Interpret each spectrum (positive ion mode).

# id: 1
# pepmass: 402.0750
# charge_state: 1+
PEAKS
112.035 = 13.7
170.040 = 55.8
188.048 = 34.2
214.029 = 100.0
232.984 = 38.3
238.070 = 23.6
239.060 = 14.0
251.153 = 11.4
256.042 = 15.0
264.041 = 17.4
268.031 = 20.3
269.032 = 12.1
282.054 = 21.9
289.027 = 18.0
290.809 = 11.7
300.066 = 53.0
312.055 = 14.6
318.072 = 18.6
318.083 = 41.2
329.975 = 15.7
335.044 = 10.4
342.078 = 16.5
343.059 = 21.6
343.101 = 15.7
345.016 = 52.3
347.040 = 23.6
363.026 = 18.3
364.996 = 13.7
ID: Formula C16H14F3N3O4S ([M+H]+), rings plus double bonds: 10. No structure assigned. Elutes at 1.2 min.

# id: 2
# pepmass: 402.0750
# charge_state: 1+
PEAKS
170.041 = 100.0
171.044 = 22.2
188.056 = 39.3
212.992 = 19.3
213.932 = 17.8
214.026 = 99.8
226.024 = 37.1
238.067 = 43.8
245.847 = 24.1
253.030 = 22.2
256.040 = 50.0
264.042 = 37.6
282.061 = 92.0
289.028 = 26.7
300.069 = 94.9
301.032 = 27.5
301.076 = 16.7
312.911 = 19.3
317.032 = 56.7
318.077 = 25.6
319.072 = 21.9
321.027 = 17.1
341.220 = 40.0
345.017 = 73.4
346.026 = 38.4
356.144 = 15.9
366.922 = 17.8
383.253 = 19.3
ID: Formula C16H14F3N3O4S ([M+H]+), rings plus double bonds: 10. No structure assigned. Elutes at 1.2 min.

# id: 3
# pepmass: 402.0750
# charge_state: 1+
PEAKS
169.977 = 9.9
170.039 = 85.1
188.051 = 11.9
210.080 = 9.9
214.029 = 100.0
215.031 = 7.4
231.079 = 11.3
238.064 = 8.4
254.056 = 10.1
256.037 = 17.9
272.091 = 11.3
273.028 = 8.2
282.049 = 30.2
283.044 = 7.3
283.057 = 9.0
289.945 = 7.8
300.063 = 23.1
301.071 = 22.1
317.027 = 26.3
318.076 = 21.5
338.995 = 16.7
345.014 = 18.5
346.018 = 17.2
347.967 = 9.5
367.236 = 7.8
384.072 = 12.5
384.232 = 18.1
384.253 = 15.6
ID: Formula C16H14F3N3O4S ([M+H]+), rings plus double bonds: 10. No structure assigned. Elutes at 1.2 min.

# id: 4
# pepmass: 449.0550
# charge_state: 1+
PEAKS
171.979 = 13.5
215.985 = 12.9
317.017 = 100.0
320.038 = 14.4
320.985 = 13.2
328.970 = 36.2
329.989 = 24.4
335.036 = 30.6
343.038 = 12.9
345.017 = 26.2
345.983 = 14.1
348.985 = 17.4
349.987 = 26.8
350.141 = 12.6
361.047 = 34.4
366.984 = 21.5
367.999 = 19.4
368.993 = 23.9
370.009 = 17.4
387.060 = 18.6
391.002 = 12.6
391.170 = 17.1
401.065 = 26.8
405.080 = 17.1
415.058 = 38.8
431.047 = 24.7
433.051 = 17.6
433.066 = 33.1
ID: Formula C16H15F2N2O9P ([M+H]+), rings plus double bonds: 10. No structure assigned. Elutes at 2.1 min.

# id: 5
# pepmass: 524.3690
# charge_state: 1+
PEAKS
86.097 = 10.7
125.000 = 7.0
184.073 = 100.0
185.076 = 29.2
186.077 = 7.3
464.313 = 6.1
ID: Ion formula C26H55NO7P+; adduct and structure open. Class: Glycerophospholipids. Elutes at 6.1 min.

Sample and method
Organism or sample type: Lecanicillium psalliotae
Instrument: Xevo TQ MS
Study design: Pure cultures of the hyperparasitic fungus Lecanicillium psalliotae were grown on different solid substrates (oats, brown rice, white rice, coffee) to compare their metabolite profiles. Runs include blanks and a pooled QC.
Sample metadata: strain: H35; medium: oats
Project: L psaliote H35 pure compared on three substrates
